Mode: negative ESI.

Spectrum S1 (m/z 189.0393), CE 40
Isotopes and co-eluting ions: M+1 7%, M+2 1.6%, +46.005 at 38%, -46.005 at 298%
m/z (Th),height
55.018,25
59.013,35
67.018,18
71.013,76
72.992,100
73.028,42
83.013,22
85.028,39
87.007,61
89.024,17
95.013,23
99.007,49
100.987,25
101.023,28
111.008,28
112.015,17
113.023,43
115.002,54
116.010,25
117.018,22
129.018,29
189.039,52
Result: Composition C7H9O6-; not identified further. Estimated probability 0.91. Elutes at 17 s.

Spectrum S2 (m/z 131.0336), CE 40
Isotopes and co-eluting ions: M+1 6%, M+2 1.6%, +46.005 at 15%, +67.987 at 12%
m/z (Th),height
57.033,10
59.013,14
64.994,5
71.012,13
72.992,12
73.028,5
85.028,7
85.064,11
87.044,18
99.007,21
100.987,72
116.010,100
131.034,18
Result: Composition C5H7O4-; not identified further. Estimated probability 0.92. Elutes at 16 s.

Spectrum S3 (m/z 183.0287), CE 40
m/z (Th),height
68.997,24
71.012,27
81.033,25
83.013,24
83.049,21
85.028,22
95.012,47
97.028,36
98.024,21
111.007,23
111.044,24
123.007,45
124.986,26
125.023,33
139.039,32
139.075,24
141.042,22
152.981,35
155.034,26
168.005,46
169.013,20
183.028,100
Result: Composition C8H7O5-; not identified further. Estimated probability 0.92. Elutes at 30 s.

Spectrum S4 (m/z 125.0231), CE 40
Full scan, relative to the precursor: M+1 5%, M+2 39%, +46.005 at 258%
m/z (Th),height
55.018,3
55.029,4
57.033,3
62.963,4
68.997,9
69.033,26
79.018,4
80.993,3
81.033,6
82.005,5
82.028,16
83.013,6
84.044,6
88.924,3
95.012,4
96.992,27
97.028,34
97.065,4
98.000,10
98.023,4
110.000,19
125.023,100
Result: Composition C6H5O3-; not identified further. Estimated probability 0.91. Elutes at 13 s.

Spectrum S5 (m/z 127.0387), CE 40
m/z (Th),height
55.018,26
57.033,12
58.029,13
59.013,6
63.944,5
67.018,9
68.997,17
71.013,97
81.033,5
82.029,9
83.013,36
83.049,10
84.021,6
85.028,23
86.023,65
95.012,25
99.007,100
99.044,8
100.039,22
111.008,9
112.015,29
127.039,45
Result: Composition C6H7O3-; not identified further. Estimated probability 0.91. Elutes at 18 s.

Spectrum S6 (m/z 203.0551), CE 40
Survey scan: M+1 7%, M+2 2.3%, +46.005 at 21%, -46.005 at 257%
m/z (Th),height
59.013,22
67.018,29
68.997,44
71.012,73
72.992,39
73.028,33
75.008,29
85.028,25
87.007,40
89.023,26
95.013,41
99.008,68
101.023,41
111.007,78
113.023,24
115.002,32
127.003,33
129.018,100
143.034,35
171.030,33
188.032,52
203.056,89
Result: Ion formula probably C8H11O6-. Estimated probability 0.88. Elutes at 28 s.

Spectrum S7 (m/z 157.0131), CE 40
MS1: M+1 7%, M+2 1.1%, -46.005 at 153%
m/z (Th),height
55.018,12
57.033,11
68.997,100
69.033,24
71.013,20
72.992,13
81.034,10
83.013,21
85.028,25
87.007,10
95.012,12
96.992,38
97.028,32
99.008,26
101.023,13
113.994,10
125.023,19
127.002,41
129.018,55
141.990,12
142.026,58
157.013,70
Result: Composition C6H5O5-; not identified further. Estimated probability 0.91. Elutes at 16 s.

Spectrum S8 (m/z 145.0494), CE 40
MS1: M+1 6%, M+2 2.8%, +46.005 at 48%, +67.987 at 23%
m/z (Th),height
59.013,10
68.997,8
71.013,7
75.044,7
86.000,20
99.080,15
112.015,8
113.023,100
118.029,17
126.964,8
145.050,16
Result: Composition C6H9O4-; not identified further. Estimated probability 0.90. Elutes at 17 s.

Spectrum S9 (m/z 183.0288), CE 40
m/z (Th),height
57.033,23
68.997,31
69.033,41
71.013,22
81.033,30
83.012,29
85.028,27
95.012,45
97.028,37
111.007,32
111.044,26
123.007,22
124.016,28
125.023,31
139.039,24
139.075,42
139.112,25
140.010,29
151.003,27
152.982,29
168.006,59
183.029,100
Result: Composition C8H7O5-; not identified further. Estimated probability 0.92. Elutes at 20 s.

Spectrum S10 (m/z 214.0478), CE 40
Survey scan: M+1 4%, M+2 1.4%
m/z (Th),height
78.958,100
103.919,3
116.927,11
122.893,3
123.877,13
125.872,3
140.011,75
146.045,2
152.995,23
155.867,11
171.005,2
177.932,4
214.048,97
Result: Composition C5H13NO6P-; not identified further. Class: Glycerophospholipids. Estimated probability 1.00. Elutes at 88 s.

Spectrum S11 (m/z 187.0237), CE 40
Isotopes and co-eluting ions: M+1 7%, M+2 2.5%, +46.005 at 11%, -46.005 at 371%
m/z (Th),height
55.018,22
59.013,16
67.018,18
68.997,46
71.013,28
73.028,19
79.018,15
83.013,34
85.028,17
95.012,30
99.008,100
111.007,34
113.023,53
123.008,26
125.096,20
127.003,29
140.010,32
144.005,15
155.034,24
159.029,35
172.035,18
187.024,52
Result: Composition C7H7O6-; not identified further. Estimated probability 0.91. Elutes at 17 s.

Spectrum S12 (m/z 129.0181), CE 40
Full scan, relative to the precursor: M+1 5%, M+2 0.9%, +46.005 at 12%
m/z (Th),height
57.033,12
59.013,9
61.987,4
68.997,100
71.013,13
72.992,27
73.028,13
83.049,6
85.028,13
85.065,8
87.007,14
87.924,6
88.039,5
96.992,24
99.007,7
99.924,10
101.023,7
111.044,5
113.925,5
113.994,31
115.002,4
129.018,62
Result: Composition C5H5O4-; not identified further. Estimated probability 0.91. Elutes at 13 s.

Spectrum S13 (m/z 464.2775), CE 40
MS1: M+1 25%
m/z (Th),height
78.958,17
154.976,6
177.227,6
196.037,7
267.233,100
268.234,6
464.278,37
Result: Level 3: LPE 17:1 | C22H44NO7P | [M-H]-. The chain is known only by its carbons and double bonds. Elutes at 83 s.

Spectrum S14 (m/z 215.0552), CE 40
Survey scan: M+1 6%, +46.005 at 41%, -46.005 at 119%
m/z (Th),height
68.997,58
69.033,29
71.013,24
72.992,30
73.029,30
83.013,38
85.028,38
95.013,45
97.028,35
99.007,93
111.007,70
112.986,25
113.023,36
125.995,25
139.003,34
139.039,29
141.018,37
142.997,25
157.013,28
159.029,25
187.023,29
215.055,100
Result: Ion formula probably C9H11O6-. Estimated probability 0.81. Elutes at 23 s.

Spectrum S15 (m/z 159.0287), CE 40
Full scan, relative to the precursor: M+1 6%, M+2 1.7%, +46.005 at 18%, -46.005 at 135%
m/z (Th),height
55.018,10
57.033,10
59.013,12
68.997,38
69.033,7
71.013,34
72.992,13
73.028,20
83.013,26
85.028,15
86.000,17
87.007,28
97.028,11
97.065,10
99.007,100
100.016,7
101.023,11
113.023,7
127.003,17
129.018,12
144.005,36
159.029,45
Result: Composition C6H7O5-; not identified further. Estimated probability 0.92. Elutes at 17 s.

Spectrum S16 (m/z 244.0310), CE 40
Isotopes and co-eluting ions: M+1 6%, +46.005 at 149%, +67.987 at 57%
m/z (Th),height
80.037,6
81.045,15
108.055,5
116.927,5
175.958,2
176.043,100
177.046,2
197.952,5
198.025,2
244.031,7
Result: Unknown. Elutes at 74 s.

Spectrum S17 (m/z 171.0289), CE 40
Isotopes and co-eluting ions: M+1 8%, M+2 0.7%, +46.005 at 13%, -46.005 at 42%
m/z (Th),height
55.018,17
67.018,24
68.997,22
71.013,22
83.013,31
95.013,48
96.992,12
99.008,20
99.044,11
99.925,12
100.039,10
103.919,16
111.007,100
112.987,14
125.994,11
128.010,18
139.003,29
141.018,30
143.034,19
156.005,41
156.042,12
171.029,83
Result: Composition C7H7O5-; not identified further. Estimated probability 0.91. Elutes at 14 s.

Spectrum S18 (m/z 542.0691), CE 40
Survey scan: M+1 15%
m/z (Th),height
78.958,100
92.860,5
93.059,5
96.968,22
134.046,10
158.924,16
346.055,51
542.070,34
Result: C15H22N5O13P2-; most likely C15H23N5O13P2 as [M-H]-. No structure assigned. Class: Purine nucleotides. Estimated probability 0.98. Elutes at 100 s.

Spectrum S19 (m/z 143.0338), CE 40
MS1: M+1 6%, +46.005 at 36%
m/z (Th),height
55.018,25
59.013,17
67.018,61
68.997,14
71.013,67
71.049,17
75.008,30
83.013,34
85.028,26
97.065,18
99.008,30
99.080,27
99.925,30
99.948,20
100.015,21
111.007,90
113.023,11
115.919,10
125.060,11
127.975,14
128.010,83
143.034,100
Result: Composition C6H7O4-; not identified further. Estimated probability 0.91. Elutes at 14 s.

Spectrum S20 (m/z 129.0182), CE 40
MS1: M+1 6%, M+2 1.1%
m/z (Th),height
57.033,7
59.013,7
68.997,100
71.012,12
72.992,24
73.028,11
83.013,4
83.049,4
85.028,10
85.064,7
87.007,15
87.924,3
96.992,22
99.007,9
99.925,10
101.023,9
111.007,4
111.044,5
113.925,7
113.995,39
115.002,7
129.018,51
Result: Composition C5H5O4-; not identified further. Estimated probability 0.91. Elutes at 3 s.

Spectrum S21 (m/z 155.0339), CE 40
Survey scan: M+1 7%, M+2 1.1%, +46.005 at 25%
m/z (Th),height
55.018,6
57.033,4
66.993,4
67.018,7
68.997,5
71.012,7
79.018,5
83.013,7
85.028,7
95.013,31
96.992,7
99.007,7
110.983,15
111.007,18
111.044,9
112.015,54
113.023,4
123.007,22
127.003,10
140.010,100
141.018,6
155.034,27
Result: Composition C7H7O4-; not identified further. Estimated probability 0.92. Elutes at 14 s.

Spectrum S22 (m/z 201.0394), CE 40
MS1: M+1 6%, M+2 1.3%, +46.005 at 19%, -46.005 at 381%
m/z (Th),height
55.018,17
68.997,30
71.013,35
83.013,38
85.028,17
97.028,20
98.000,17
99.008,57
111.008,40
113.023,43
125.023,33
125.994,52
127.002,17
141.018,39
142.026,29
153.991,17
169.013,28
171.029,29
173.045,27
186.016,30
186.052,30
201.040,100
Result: Ion formula probably C8H9O6-. Estimated probability 0.80. Elutes at 17 s.

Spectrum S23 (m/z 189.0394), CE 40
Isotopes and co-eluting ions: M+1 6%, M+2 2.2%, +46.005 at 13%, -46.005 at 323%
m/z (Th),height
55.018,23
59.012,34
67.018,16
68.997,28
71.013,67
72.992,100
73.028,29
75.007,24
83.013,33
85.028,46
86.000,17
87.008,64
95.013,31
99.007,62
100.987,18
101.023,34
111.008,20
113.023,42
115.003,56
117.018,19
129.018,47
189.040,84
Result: Composition C7H9O6-; not identified further. Estimated probability 0.91. Elutes at 27 s.

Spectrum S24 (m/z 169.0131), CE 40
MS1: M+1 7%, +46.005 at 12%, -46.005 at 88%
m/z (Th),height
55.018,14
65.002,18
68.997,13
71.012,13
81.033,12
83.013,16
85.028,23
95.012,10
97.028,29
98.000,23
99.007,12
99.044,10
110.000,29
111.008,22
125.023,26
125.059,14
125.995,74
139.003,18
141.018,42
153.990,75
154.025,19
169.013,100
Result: Composition C7H5O5-; not identified further. Estimated probability 0.92. Elutes at 17 s.

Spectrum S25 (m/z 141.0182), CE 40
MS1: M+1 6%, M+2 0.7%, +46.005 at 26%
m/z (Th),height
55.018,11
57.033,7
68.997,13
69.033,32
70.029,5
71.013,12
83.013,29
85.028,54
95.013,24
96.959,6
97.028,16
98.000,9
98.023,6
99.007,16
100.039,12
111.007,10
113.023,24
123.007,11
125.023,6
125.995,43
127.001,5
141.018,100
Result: Composition C6H5O4-; not identified further. Estimated probability 1.00. Elutes at 14 s.

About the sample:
Species: Edwardsiella tarda
MS platform: Agilent 6470A
Strain: ATCC 15947
Time: 5 h
Material: Bacterial cells
Treatment: control (no arginine)
Medium: M9 minimal medium
This injection: chromatography: Normal phase; Agilent ZORBAX Eclipse Plus C18 (100 x 2.1 mm, 3.5 µm)
Project: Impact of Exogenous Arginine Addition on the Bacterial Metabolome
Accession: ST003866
